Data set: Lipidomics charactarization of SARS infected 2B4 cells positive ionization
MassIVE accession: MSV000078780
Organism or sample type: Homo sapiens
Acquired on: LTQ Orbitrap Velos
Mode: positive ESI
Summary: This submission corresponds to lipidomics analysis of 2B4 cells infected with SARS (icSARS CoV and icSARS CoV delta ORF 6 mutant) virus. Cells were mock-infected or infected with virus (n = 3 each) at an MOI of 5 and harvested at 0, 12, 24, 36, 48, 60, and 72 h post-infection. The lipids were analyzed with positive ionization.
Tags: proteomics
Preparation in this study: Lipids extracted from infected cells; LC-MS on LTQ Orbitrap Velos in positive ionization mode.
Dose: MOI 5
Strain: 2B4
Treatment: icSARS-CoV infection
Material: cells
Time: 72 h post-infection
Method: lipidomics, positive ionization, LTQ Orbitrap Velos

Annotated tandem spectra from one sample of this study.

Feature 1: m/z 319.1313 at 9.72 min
  107.049|34
  121.028|32
  135.080|82 C9H11O+
  169.101|223 C13H13+
  179.085|70 C14H11+
  182.072|22
  197.095|520 C14H13O+
  207.080|43 C15H11O+
  210.067|34
  213.090|45 C14H13O2+
  221.150|100
  225.053|57 C14H9O3+ loss of C7H10
  225.090|999 C15H13O2+ loss of C6H6O
  234.085|279
  249.145|79
  263.089|24
  319.129|184 C21H19O3+ precursor
Interpretation: Best ion formula, uncertain: C21H19O3+.

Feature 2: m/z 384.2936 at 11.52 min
  103.075|999 C5H11O2+
  119.070|49 C5H11O3+
  119.085|44 C9H11+
  120.088|24
  133.064|39
  163.132|106 C8H19O3+
Interpretation: Ion C18H42NO7+, likely [M+NH4]+ of C18H38O7; structure open. Class: Organooxygen compounds.
Possible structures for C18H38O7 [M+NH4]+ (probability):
CCCCOCCOCCOCOCOCCOCCOCCCC (in silico) 19%
something else 81%

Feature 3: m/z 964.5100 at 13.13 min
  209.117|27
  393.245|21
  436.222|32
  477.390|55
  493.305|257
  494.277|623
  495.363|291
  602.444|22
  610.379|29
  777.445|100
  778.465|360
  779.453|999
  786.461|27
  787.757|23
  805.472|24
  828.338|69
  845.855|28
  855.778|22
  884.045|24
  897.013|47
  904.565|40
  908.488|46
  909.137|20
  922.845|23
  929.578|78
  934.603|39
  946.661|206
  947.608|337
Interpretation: Not annotated.

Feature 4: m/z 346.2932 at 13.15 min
  102.055|41 C4H8NO2+
  104.070|908 C4H10NO2+
  116.070|22
  120.065|29
  122.081|327 C4H12NO3+
  160.096|157 C7H14NO3+
  164.091|999 C6H14NO4+
  225.220|104 C15H29O+
  245.150|140
  246.153|35
  256.263|23
  260.257|64 C15H34NO2+ loss of C4H6O2
  298.273|59 C18H36NO2+ loss of CH4O2
  346.294|638 C19H40NO4+ precursor
Interpretation: Composition C19H40NO4+; not identified further.

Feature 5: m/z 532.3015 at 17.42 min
  91.054|75 C7H7+
  93.069|258 C7H9+
  95.085|233 C7H11+
  97.101|40
  103.038|32
  105.069|83 C8H9+
  107.085|193 C8H11+
  109.101|121 C8H13+
  117.069|35
  119.085|101 C9H11+
  121.101|204 C9H13+
  123.116|57 C9H15+
  131.085|65 C10H11+
  133.101|85 C10H13+
  135.116|95 C10H15+
  145.100|54 C11H13+
  147.116|53 C11H15+
  149.132|45 C11H17+
  159.116|46 C12H15+
  161.132|46 C12H17+
  163.147|119 C12H19+
  173.132|33
  175.147|35
  177.163|29
  187.147|33
  332.293|83 C22H38NO+
  347.254|63
  391.282|999 C24H39O4+
Interpretation: Composition C26H47NO8P+; not identified further. Class: Glycerophospholipids.

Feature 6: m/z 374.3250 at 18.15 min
  104.070|185 C4H10NO2+
  115.075|227 C6H11O2+
  118.086|14
  122.081|66 C4H12NO3+
  125.095|16
  130.086|18 C6H12NO2+
  160.096|61 C7H14NO3+
  164.091|144 C6H14NO4+
  177.089|15
  197.059|23
  221.149|31
  222.184|26
  255.230|226 C16H31O2+
  266.284|22
  270.278|339 C17H36NO+
  271.282|22
  284.293|180 C18H38NO+ loss of C3H6O3
  288.288|351 C17H38NO2+ loss of C4H6O2
  296.295|16
  303.227|28
  314.303|15
  318.201|35
  326.304|403 C20H40NO2+ loss of CH4O2
  328.231|16
  332.312|16
  356.257|77
  356.317|49
  374.325|999 C21H44NO4+ precursor
Interpretation: Best ion formula, uncertain: C21H44NO4+.

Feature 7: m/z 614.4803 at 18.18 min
  97.101|36
  111.116|45 C8H15+
  117.090|98 C6H13O2+
  119.085|477 C9H11+
  131.069|30
  133.085|999 C6H13O3+
  135.080|125 C9H11O+
  175.096|24
  177.111|228 C8H17O4+
  200.236|939 C13H30N+
  271.261|23
  507.325|31
  508.331|25
  536.965|58
Interpretation: Composition C31H68NO10+; not identified further. Class: Organooxygen compounds.

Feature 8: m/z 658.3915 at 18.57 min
  99.080|50 C6H11O+
  101.059|185 C5H9O2+
  111.044|693 C6H7O2+
  129.054|671 C6H9O3+
  133.064|117 C9H9O+
  135.080|458 C9H11O+
  147.065|41 C6H11O4+
  155.106|129 C9H15O2+
  157.122|20
  161.096|69 C11H13O+
  173.096|999 C12H13O+
  185.080|163 C9H13O4+
  185.117|332 C10H17O3+
  191.106|676 C12H15O2+
  203.091|53 C9H15O5+
  209.117|170 C12H17O3+
  244.263|25
  259.153|356 C13H23O5+
  267.137|23
  289.179|528 C18H25O3+
  293.153|58 C20H21O2+
  305.153|231 C21H21O2+
  323.163|85 C21H23O3+
  335.148|60 C18H23O6+
  375.215|51 C22H31O5+
  451.210|26
Interpretation: Ion C37H56NO9+, likely [M+NH4]+ of C37H52O9; structure open. Class: Benzene and substituted derivatives.

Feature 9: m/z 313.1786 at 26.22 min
  95.085|39 C7H11+
  109.101|25
  201.054|205 C12H9O3+
  257.116|875 C16H17O3+ loss of C4H8
  313.179|999 C20H25O3+ precursor
Interpretation: Composition C20H25O3+; not identified further.

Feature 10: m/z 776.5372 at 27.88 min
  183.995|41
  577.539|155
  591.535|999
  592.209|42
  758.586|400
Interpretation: PS 35:1, C41H78NO10P, [M+H]+; phosphatidylserine by its class-specific fragments.

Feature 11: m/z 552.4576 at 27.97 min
  104.107|6
  133.085|9
  167.106|5
  184.073|6
  195.137|42 C12H19O2+
  225.111|10 C12H17O4+
  270.278|17 C17H36NO+
  281.173|21 C16H25O4+
  298.309|204 C19H40NO+
  316.319|16 C19H42NO2+
  324.216|15 C18H30NO4+
  342.226|66 C18H32NO5+
  534.450|117 C33H60NO4+ loss of H2O
  552.460|999 C33H62NO5+ precursor
Interpretation: Formula only (level 4): C33H61NO5, [M+H]+.

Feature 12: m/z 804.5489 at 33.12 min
  184.072|999 C5H15NO4P+
  605.586|386
  619.623|140
  786.654|70
Interpretation: phosphatidylcholine; PC 38:7; C46H78NO8P; [M+H]+.

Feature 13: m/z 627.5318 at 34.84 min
  91.054|191 C7H7+
  93.070|146 C7H9+
  95.085|398 C7H11+
  97.101|142 C7H13+
  105.069|190 C8H9+
  107.085|96 C8H11+
  109.101|252 C8H13+
  111.116|85 C8H15+
  117.069|103 C9H9+
  119.085|253 C9H11+
  121.101|102 C9H13+
  123.116|134 C9H15+
  131.085|98 C10H11+
  133.101|194 C10H13+
  135.116|59 C10H15+
  137.132|56 C10H17+
  145.101|52 C11H13+
  147.116|82 C11H15+
  157.101|49 C12H13+
  159.116|40 C12H15+
  161.132|54 C12H17+
  171.116|54 C13H15+
  203.179|180 C15H23+
  267.266|42 C18H35O+
  269.225|40 C20H29+
  341.303|999 C21H41O3+
  395.314|82 C24H43O4+
  627.532|193 C41H71O4+ precursor
Interpretation: Composition C41H71O4+; not identified further. Class: Glycerolipids.

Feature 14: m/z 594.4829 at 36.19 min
  104.107|999 C5H14NO+
  124.999|35
  184.073|196 C5H15NO4P+
  594.483|342 C32H69NO6P+ precursor
Interpretation: Composition C32H69NO6P+; not identified further.

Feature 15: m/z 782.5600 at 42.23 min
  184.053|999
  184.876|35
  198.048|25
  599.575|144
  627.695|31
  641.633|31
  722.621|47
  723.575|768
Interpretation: Not annotated.

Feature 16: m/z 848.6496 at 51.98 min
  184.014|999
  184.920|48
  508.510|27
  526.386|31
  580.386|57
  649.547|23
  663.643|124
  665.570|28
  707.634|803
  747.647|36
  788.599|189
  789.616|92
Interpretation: Not annotated.

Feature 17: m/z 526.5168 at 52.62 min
  255.231|59 C16H31O2+
  270.278|496 C17H36NO+
  283.262|397 C18H35O2+
  288.288|21 C17H38NO2+
  298.309|71 C19H40NO+
  526.517|999 C33H68NO3+ precursor
Interpretation: Composition C33H68NO3+; not identified further.

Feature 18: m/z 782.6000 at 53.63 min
  95.085|34
  109.101|23
  119.085|22
  121.101|34
  135.116|26
  146.981|98
  184.073|995 C5H15NO4P+
  252.268|171 C17H34N+
  264.268|999 C18H34N+
  282.278|77 C18H36NO+
  323.349|27
  337.272|43 C21H37O3+
  356.351|26
  361.272|35
  362.276|58
  363.279|35
  393.334|82 C25H45O3+
  420.322|22
  421.325|36
  422.328|23
  577.516|40 C37H69O4+
  590.585|25
  599.499|65 C39H67O4+
  602.585|105 C40H76NO2+
  604.600|51 C40H78NO2+
  620.594|22
Interpretation: Composition C45H85NO7P+; not identified further. Class: Glycerophospholipids.

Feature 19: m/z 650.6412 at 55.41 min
  95.085|38
  97.101|23
  109.101|28
  264.267|21
  266.283|209 C18H36N+
  284.293|398 C18H38NO+
  302.304|72 C18H40NO2+
  349.344|23
  366.370|28
  614.621|65 C42H80NO+ loss of 2 H2O
  632.631|999 C42H82NO2+ loss of H2O
  650.639|50 C42H84NO3+ precursor
Interpretation: Ion C42H84NO3+, likely [M+H]+ of C42H83NO3; structure open. Class: Sphingolipids.

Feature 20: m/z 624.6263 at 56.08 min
  95.085|39
  97.101|22
  109.101|31
  254.283|24
  266.283|312 C18H36N+
  284.294|536 C18H38NO+
  302.304|73 C18H40NO2+
  340.356|319 C22H46NO+
  588.606|78 C40H78NO+ loss of 2 H2O
  606.617|999 C40H80NO2+ loss of H2O
Interpretation: Ion C40H82NO3+, likely [M+H]+ of C40H81NO3; structure open. Class: Sphingolipids.

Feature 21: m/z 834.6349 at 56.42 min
  91.054|58 C7H7+
  93.069|57 C7H9+
  95.085|81 C7H11+
  97.064|26
  105.069|70 C8H9+
  107.085|52 C8H11+
  109.101|33
  117.069|44 C9H9+
  119.085|109 C9H11+
  121.101|70 C9H13+
  129.054|87 C6H9O3+
  131.085|53 C10H11+
  133.101|81 C10H13+
  135.116|32
  145.101|26
  147.116|42 C11H15+
  157.101|41 C12H13+
  161.132|31
  171.116|42 C13H15+
  175.148|27
  184.073|999 C5H15NO4P+
  185.076|74
  186.077|30
  203.178|136 C15H23+
  269.226|61 C20H29+
  361.272|482 C23H37O3+
  376.392|183 C26H50N+
  474.369|321 C26H53NO4P+
Interpretation: Composition C49H89NO7P+; not identified further. Class: Glycerophospholipids.

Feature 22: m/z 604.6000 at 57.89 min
  252.268|127 C17H34N+
  264.268|999 C18H34N+
  282.278|187 C18H36NO+
  340.356|25
Interpretation: Composition C40H78NO2+; not identified further. Class: Sphingolipids.
